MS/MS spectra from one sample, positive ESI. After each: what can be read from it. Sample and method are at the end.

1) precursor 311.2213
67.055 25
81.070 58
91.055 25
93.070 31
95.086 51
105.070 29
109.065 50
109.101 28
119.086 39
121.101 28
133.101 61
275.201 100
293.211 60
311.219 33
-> Composition C18H31O4+; not identified further. Class: Fatty Acyls. Elutes at 604 s.
Assigned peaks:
  311.219 precursor
  293.211 C18H29O3+
  275.201 C18H27O2+
  133.101 C10H13+
  121.101 C9H13+
  119.086 C9H11+
  109.101 C8H13+
  109.065 C7H9O+
  105.070 C8H9+
  95.086 C7H11+
  93.070 C7H9+
  91.055 C7H7+
  81.070 C6H9+
  67.055 C5H7+

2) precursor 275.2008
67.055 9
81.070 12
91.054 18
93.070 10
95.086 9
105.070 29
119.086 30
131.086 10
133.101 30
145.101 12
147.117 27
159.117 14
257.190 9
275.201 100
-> Composition C18H27O2+; not identified further. Class: Fatty Acyls. Elutes at 604 s.
Assigned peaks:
  275.201 precursor
  257.190 C18H25O+
  159.117 C12H15+
  147.117 C11H15+
  145.101 C11H13+
  133.101 C10H13+
  131.086 C10H11+
  119.086 C9H11+
  105.070 C8H9+
  95.086 C7H11+
  93.070 C7H9+
  91.054 C7H7+
  81.070 C6H9+
  67.055 C5H7+

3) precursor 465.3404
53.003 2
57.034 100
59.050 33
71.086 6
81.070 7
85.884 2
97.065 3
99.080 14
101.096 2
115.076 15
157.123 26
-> Composition C24H49O8+; not identified further. Class: Organooxygen compounds. Elutes at 604 s.
Assigned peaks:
  157.123 C9H17O2+
  115.076 C6H11O2+
  99.080 C6H11O+
  81.070 C6H9+
  71.086 C5H11+
  59.050 C3H7O+
  57.034 C3H5O+

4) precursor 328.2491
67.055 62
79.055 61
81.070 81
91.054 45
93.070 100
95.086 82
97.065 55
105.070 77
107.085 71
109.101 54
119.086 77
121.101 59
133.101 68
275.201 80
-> Ion C18H34NO4+, likely [M+NH4]+ of C18H30O4; structure open. Elutes at 605 s.
Assigned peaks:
  275.201 C18H27O2+
  133.101 C10H13+
  121.101 C9H13+
  119.086 C9H11+
  109.101 C8H13+
  107.085 C8H11+
  105.070 C8H9+
  97.065 C6H9O+
  95.086 C7H11+
  93.070 C7H9+
  91.054 C7H7+
  81.070 C6H9+
  79.055 C6H7+
  67.055 C5H7+

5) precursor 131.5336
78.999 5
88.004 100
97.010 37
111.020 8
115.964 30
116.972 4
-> No confident match or formula. Elutes at 606 s.

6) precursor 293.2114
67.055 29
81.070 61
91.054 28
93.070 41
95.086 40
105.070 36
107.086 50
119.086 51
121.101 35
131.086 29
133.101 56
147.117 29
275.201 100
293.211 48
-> Composition C18H29O3+; not identified further. Elutes at 607 s.
Assigned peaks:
  293.211 precursor
  275.201 C18H27O2+
  147.117 C11H15+
  133.101 C10H13+
  131.086 C10H11+
  121.101 C9H13+
  119.086 C9H11+
  107.086 C8H11+
  105.070 C8H9+
  95.086 C7H11+
  93.070 C7H9+
  91.054 C7H7+
  81.070 C6H9+
  67.055 C5H7+

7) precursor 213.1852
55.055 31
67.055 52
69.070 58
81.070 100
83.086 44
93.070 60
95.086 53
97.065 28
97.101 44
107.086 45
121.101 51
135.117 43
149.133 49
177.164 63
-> Level 3: related to the [M+H-H2O]+ ion of 16-hydroxypalmitic acid, O=C(O)CCCCCCCCCCCCCCCO, with -C3H6 (-42.0470 Da). That gives C13H25O2+. The formula is firmer than the structure. Elutes at 608 s.
Assigned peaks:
  177.164 C13H21+
  149.133 C11H17+
  135.117 C10H15+
  107.086 C8H11+
  97.101 C7H13+
  97.065 C6H9O+
  95.086 C7H11+
  93.070 C7H9+
  83.086 C6H11+
  81.070 C6H9+
  69.070 C5H9+
  67.055 C5H7+
  55.055 C4H7+

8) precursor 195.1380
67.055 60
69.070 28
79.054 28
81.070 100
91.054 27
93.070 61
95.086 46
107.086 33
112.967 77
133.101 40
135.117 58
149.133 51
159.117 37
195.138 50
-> Composition C12H19O2+; not identified further. Possibly formed in the source. Elutes at 608 s.
Assigned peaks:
  195.138 precursor
  159.117 C12H15+
  149.133 C11H17+
  135.117 C10H15+
  133.101 C10H13+
  107.086 C8H11+
  95.086 C7H11+
  93.070 C7H9+
  91.054 C7H7+
  81.070 C6H9+
  79.054 C6H7+
  69.070 C5H9+
  67.055 C5H7+

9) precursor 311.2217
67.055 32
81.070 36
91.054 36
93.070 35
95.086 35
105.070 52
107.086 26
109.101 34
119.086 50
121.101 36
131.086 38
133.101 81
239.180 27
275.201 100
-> Composition C18H31O4+; not identified further. Class: Fatty Acyls. Elutes at 609 s.
Assigned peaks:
  275.201 C18H27O2+
  239.180 C18H23+
  133.101 C10H13+
  131.086 C10H11+
  121.101 C9H13+
  119.086 C9H11+
  109.101 C8H13+
  107.086 C8H11+
  105.070 C8H9+
  95.086 C7H11+
  93.070 C7H9+
  91.054 C7H7+
  81.070 C6H9+
  67.055 C5H7+

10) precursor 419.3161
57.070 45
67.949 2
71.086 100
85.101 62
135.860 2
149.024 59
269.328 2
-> Level 4: C26H42O4 | [M+H]+. Elutes at 609 s.
Assigned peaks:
  149.024 C8H5O3+
  85.101 C6H13+
  71.086 C5H11+
  57.070 C4H9+

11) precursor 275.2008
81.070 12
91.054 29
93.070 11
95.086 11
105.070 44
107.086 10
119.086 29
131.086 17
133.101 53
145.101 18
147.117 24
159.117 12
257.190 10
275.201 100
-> Composition C18H27O2+; not identified further. Class: Fatty Acyls. Possibly formed in the source. Elutes at 609 s.
Assigned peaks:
  275.201 precursor
  257.190 C18H25O+
  159.117 C12H15+
  147.117 C11H15+
  145.101 C11H13+
  133.101 C10H13+
  131.086 C10H11+
  119.086 C9H11+
  107.086 C8H11+
  105.070 C8H9+
  95.086 C7H11+
  93.070 C7H9+
  91.054 C7H7+
  81.070 C6H9+

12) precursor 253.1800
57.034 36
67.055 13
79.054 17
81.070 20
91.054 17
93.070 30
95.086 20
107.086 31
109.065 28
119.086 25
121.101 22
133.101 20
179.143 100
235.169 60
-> Composition C15H25O3+; not identified further. Elutes at 611 s.
Assigned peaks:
  235.169 C15H23O2+
  179.143 C12H19O+
  133.101 C10H13+
  121.101 C9H13+
  119.086 C9H11+
  109.065 C7H9O+
  107.086 C8H11+
  95.086 C7H11+
  93.070 C7H9+
  91.054 C7H7+
  81.070 C6H9+
  79.054 C6H7+
  67.055 C5H7+
  57.034 C3H5O+

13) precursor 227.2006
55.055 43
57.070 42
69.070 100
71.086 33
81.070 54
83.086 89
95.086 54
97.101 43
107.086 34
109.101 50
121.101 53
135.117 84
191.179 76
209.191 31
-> Composition C14H27O2+; not identified further. Elutes at 611 s.
Assigned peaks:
  209.191 C14H25O+
  191.179 C14H23+
  121.101 C9H13+
  109.101 C8H13+
  107.086 C8H11+
  97.101 C7H13+
  95.086 C7H11+
  83.086 C6H11+
  81.070 C6H9+
  71.086 C5H11+
  69.070 C5H9+
  57.070 C4H9+
  55.055 C4H7+

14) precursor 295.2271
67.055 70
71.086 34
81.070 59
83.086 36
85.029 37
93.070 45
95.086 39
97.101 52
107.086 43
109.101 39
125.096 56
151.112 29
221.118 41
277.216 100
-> Composition C18H31O3+; not identified further. Class: Fatty Acyls. Elutes at 612 s.
Assigned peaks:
  277.216 C18H29O2+
  151.112 C10H15O+
  125.096 C8H13O+
  109.101 C8H13+
  107.086 C8H11+
  97.101 C7H13+
  95.086 C7H11+
  93.070 C7H9+
  85.029 C4H5O2+
  83.086 C6H11+
  81.070 C6H9+
  71.086 C5H11+
  67.055 C5H7+

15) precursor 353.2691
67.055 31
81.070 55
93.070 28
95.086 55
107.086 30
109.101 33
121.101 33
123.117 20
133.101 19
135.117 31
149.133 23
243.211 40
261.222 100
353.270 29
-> Composition C21H37O4+; not identified further. Class: Fatty Acyls. Elutes at 615 s.
Assigned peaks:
  353.270 precursor
  261.222 C18H29O+
  243.211 C18H27+
  149.133 C11H17+
  135.117 C10H15+
  133.101 C10H13+
  123.117 C9H15+
  121.101 C9H13+
  109.101 C8H13+
  107.086 C8H11+
  95.086 C7H11+
  93.070 C7H9+
  81.070 C6H9+
  67.055 C5H7+

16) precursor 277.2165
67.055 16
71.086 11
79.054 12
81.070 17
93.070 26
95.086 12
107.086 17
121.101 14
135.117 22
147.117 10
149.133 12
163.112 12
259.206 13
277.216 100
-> Composition C18H29O2+; not identified further. Elutes at 615 s.
Assigned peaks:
  277.216 precursor
  259.206 C18H27O+
  163.112 C11H15O+
  149.133 C11H17+
  147.117 C11H15+
  135.117 C10H15+
  121.101 C9H13+
  107.086 C8H11+
  95.086 C7H11+
  93.070 C7H9+
  81.070 C6H9+
  79.054 C6H7+
  71.086 C5H11+
  67.055 C5H7+

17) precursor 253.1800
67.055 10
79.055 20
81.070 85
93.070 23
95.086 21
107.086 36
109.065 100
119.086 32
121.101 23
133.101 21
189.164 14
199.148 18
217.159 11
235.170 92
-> Composition C15H25O3+; not identified further. Elutes at 616 s.
Assigned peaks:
  235.170 C15H23O2+
  217.159 C15H21O+
  199.148 C15H19+
  189.164 C14H21+
  133.101 C10H13+
  121.101 C9H13+
  119.086 C9H11+
  109.065 C7H9O+
  107.086 C8H11+
  95.086 C7H11+
  93.070 C7H9+
  81.070 C6H9+
  79.055 C6H7+
  67.055 C5H7+

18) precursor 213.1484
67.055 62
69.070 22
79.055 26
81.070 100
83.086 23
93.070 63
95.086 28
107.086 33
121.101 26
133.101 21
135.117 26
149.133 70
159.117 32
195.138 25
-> Composition C12H21O3+; not identified further. Elutes at 617 s.
Assigned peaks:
  195.138 C12H19O2+
  159.117 C12H15+
  149.133 C11H17+
  135.117 C10H15+
  133.101 C10H13+
  121.101 C9H13+
  107.086 C8H11+
  95.086 C7H11+
  93.070 C7H9+
  83.086 C6H11+
  81.070 C6H9+
  79.055 C6H7+
  69.070 C5H9+
  67.055 C5H7+
Candidates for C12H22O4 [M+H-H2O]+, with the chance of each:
  Dodecanedioic acid, O=C(O)CCCCCCCCCCC(=O)O, p=13%
  something else, p=87%

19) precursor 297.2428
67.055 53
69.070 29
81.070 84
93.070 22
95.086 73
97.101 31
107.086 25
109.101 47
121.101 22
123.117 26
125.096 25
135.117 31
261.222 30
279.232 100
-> Composition C18H33O3+; not identified further. Elutes at 618 s.
Assigned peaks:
  279.232 C18H31O2+
  261.222 C18H29O+
  135.117 C10H15+
  125.096 C8H13O+
  123.117 C9H15+
  121.101 C9H13+
  109.101 C8H13+
  107.086 C8H11+
  97.101 C7H13+
  95.086 C7H11+
  93.070 C7H9+
  81.070 C6H9+
  69.070 C5H9+
  67.055 C5H7+

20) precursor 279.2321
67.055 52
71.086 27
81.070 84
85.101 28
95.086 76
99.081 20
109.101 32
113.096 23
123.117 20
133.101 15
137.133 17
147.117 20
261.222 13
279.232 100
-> Composition C18H31O2+; not identified further. Class: Fatty Acyls. Elutes at 620 s.
Assigned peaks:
  279.232 precursor
  261.222 C18H29O+
  147.117 C11H15+
  137.133 C10H17+
  133.101 C10H13+
  123.117 C9H15+
  113.096 C7H13O+
  109.101 C8H13+
  99.081 C6H11O+
  95.086 C7H11+
  85.101 C6H13+
  81.070 C6H9+
  71.086 C5H11+
  67.055 C5H7+

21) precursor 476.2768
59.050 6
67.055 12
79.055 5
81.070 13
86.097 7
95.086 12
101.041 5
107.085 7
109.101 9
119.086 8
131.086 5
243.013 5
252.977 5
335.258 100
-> [M+H]+ of LPE 18:3, C23H42NO7P (rule-based lipid annotation). Elutes at 623 s.
Assigned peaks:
  335.258 C21H35O3+
  131.086 C10H11+
  119.086 C9H11+
  109.101 C8H13+
  107.085 C8H11+
  95.086 C7H11+
  81.070 C6H9+
  79.055 C6H7+
  67.055 C5H7+
  59.050 C3H7O+

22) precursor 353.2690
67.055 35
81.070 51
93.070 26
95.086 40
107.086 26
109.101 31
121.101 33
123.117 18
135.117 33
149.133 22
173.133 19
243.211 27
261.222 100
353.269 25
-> Composition C21H37O4+; not identified further. Class: Fatty Acyls. Elutes at 623 s.
Assigned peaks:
  353.269 precursor
  261.222 C18H29O+
  243.211 C18H27+
  173.133 C13H17+
  149.133 C11H17+
  135.117 C10H15+
  123.117 C9H15+
  121.101 C9H13+
  109.101 C8H13+
  107.086 C8H11+
  95.086 C7H11+
  93.070 C7H9+
  81.070 C6H9+
  67.055 C5H7+

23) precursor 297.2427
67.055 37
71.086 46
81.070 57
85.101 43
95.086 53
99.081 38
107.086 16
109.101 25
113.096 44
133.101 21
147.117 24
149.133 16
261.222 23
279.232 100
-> Composition C18H33O3+; not identified further. Elutes at 623 s.
Assigned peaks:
  279.232 C18H31O2+
  261.222 C18H29O+
  149.133 C11H17+
  147.117 C11H15+
  133.101 C10H13+
  113.096 C7H13O+
  109.101 C8H13+
  107.086 C8H11+
  99.081 C6H11O+
  95.086 C7H11+
  85.101 C6H13+
  81.070 C6H9+
  71.086 C5H11+
  67.055 C5H7+

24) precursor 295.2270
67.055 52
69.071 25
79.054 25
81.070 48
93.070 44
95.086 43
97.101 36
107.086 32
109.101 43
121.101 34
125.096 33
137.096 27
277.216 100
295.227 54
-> Composition C18H31O3+; not identified further. Class: Fatty Acyls. Elutes at 623 s.
Assigned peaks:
  295.227 precursor
  277.216 C18H29O2+
  137.096 C9H13O+
  125.096 C8H13O+
  121.101 C9H13+
  109.101 C8H13+
  107.086 C8H11+
  97.101 C7H13+
  95.086 C7H11+
  93.070 C7H9+
  81.070 C6H9+
  79.054 C6H7+

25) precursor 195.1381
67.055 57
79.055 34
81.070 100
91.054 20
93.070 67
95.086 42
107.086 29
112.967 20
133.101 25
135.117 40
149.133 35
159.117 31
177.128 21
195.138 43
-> Composition C12H19O2+; not identified further. Elutes at 627 s.
Assigned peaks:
  195.138 precursor
  177.128 C12H17O+
  159.117 C12H15+
  149.133 C11H17+
  135.117 C10H15+
  133.101 C10H13+
  107.086 C8H11+
  95.086 C7H11+
  93.070 C7H9+
  91.054 C7H7+
  81.070 C6H9+
  79.055 C6H7+
  67.055 C5H7+

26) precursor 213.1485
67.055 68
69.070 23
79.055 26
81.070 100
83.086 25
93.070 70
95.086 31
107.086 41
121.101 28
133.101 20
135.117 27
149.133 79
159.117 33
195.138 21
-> Composition C12H21O3+; not identified further. Elutes at 627 s.
Assigned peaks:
  195.138 C12H19O2+
  159.117 C12H15+
  149.133 C11H17+
  135.117 C10H15+
  133.101 C10H13+
  121.101 C9H13+
  107.086 C8H11+
  95.086 C7H11+
  93.070 C7H9+
  83.086 C6H11+
  81.070 C6H9+
  79.055 C6H7+
  69.070 C5H9+
  67.055 C5H7+

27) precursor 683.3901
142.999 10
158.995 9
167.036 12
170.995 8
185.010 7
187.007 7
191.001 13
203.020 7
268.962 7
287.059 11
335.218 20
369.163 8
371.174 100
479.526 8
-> Not annotated. Elutes at 628 s.

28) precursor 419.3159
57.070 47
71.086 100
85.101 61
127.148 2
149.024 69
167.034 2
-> Formula only (level 4): C26H42O4, [M+H]+. Elutes at 628 s.
Assigned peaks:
  149.024 C8H5O3+
  85.101 C6H13+
  71.086 C5H11+
  57.070 C4H9+

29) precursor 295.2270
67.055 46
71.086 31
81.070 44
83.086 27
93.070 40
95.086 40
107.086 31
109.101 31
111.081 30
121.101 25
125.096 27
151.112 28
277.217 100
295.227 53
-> Composition C18H31O3+; not identified further. Elutes at 629 s.
Assigned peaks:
  295.227 precursor
  277.217 C18H29O2+
  151.112 C10H15O+
  125.096 C8H13O+
  121.101 C9H13+
  111.081 C7H11O+
  109.101 C8H13+
  107.086 C8H11+
  95.086 C7H11+
  93.070 C7H9+
  83.086 C6H11+
  81.070 C6H9+
  71.086 C5H11+
  67.055 C5H7+

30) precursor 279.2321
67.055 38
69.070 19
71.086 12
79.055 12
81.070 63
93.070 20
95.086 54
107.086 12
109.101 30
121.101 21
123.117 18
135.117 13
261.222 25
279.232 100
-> Composition C18H31O2+; not identified further. Class: Fatty Acyls. Elutes at 630 s.
Assigned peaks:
  279.232 precursor
  261.222 C18H29O+
  135.117 C10H15+
  123.117 C9H15+
  121.101 C9H13+
  109.101 C8H13+
  107.086 C8H11+
  95.086 C7H11+
  93.070 C7H9+
  81.070 C6H9+
  79.055 C6H7+
  71.086 C5H11+
  69.070 C5H9+
  67.055 C5H7+

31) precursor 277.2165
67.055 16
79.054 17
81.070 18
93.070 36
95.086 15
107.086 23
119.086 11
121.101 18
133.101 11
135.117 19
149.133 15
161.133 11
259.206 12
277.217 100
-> Composition C18H29O2+; not identified further. Elutes at 631 s.
Assigned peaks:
  277.217 precursor
  259.206 C18H27O+
  161.133 C12H17+
  149.133 C11H17+
  135.117 C10H15+
  133.101 C10H13+
  121.101 C9H13+
  119.086 C9H11+
  107.086 C8H11+
  95.086 C7H11+
  93.070 C7H9+
  81.070 C6H9+
  79.054 C6H7+
  67.055 C5H7+

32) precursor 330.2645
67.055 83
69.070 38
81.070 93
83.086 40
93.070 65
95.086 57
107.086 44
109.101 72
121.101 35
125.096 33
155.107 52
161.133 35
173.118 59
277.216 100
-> Ion C18H36NO4+, likely [M+NH4]+ of C18H32O4; structure open. Elutes at 631 s.
Assigned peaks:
  277.216 C18H29O2+
  173.118 C9H17O3+
  161.133 C12H17+
  155.107 C9H15O2+
  125.096 C8H13O+
  121.101 C9H13+
  109.101 C8H13+
  107.086 C8H11+
  95.086 C7H11+
  93.070 C7H9+
  83.086 C6H11+
  81.070 C6H9+
  69.070 C5H9+
  67.055 C5H7+

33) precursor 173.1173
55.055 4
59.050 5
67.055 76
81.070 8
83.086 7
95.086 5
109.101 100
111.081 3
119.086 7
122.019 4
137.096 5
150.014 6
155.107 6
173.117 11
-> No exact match. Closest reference: FA 9:2 ([M+H]+ 155.1067), shifted by +18.0106 (+H2O). Ion formula C9H17O3+. Reads as water added: a hydrated form, or a less dehydrated ion of the same compound. Treat the relationship as a lead only. Possibly an in-source product of scan 32. Elutes at 631 s.
Assigned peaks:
  173.117 precursor
  155.107 C9H15O2+
  137.096 C9H13O+
  119.086 C9H11+
  111.081 C7H11O+
  109.101 C8H13+
  95.086 C7H11+
  83.086 C6H11+
  81.070 C6H9+
  67.055 C5H7+
  59.050 C3H7O+
  55.055 C4H7+

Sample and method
Instrument: Q Exactive
This injection: material: Burger; extract: methanol-water 4:1; method: reverse phase C18, positive ESI, Q Exactive
Study: Burger ingredients common human diet
